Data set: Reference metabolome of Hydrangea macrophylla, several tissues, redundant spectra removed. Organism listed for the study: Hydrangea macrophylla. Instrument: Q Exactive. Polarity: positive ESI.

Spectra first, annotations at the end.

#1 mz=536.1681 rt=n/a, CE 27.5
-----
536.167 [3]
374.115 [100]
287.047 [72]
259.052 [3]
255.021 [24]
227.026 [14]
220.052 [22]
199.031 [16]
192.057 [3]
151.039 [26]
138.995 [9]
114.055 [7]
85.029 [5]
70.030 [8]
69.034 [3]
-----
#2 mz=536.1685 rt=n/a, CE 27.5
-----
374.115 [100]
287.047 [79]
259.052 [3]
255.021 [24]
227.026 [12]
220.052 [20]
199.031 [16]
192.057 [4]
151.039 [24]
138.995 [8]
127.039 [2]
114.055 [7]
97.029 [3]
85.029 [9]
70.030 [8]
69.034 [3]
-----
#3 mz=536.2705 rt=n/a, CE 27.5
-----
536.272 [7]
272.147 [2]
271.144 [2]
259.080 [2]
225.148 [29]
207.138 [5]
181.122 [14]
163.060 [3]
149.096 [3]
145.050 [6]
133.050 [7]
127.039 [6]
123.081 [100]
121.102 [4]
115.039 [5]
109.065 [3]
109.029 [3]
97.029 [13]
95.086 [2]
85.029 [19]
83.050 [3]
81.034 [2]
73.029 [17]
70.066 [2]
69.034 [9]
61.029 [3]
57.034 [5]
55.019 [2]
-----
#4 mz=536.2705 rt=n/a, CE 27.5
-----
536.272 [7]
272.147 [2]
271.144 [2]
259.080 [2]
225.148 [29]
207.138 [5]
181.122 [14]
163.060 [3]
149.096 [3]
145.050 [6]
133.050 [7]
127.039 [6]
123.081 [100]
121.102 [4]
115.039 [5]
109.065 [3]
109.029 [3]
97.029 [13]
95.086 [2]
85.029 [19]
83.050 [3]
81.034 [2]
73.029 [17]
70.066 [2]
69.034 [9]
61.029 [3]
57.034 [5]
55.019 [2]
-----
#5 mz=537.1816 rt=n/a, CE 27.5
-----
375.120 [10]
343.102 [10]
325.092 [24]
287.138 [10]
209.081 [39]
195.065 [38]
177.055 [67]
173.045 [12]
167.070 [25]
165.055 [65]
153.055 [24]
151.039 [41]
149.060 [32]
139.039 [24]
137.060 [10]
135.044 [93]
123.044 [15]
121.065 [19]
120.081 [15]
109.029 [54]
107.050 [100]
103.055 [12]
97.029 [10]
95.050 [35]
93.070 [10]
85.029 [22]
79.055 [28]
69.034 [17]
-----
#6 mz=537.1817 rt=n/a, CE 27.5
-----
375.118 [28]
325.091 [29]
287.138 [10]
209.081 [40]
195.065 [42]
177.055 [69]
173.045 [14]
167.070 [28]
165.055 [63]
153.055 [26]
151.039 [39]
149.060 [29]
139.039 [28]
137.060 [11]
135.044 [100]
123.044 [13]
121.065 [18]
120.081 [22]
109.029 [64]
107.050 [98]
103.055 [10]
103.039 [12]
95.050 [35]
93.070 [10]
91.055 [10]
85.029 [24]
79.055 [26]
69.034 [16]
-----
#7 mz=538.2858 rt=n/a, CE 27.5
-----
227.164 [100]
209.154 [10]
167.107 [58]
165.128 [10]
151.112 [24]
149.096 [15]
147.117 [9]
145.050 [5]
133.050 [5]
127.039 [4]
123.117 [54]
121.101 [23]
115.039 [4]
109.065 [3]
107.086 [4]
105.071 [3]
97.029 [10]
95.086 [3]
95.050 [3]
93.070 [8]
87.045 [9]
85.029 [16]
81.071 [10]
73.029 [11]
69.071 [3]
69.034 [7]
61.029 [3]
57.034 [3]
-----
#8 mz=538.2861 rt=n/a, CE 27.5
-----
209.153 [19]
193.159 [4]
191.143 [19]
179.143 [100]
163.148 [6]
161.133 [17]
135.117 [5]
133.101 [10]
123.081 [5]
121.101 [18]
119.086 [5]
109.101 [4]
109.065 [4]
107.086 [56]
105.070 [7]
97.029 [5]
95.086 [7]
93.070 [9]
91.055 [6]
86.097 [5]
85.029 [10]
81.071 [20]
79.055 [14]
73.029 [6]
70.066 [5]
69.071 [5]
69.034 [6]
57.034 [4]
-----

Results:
1 (536.1681): Main product ions: 374.115 C20H21ClNO4+, 287.047 C16H12ClO3+, 151.039 C8H7O3+. Likely formula C26H30ClNO9 ([M+H]+, ion C26H31ClNO9+). Confidence 0.98.
Possible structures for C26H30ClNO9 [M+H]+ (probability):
- COc1ccc(C(=CC(=O)N2CCOCC2)c2ccc(Cl)cc2)cc1OC1OC(CO)C(O)C(O)C1O (19%)
- COc1cc(C(=CC(=O)N2CCOCC2)c2ccc(Cl)cc2)ccc1OC1OC(CO)C(O)C(O)C1O (in silico) (11%)
- not listed (70%)
2 (536.1685): Likely formula C26H30ClNO9 ([M+H]+, ion C26H31ClNO9+). Confidence 0.98.
Possible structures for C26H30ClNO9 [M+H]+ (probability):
- COc1ccc(C(=CC(=O)N2CCOCC2)c2ccc(Cl)cc2)cc1OC1OC(CO)C(O)C(O)C1O (19%)
- COc1cc(C(=CC(=O)N2CCOCC2)c2ccc(Cl)cc2)ccc1OC1OC(CO)C(O)C(O)C1O (in silico) (11%)
- not listed (70%)
3 (536.2705): Main product ions: 225.148 C13H21O3+, 181.122 C11H17O2+, 123.081 C8H11O+, 97.029 C5H5O2+, 85.029 C4H5O2+, 73.029 C3H5O2+. Likely formula C24H38O12 ([M+NH4]+, ion C24H42NO12+). Confidence 0.96.
4 (536.2705): Likely formula C24H38O12 ([M+NH4]+, ion C24H42NO12+). Confidence 0.96.
5 (537.1816): Level 4: C22H32O15 | [M+H]+.
6 (537.1817): Ion C22H24F3N8O5+; neutral C22H23F3N8O5, RDBE 14; structure open.
7 (538.2858): Assigned ions: 227.164 C13H23O3+, 167.107 C10H15O2+, 151.112 C10H15O+, 123.117 C9H15+. Likely formula C24H40O12 ([M+NH4]+, ion C24H44NO12+). Confidence 0.96.
8 (538.2861): Likely formula C24H40O12 ([M+NH4]+, ion C24H44NO12+).
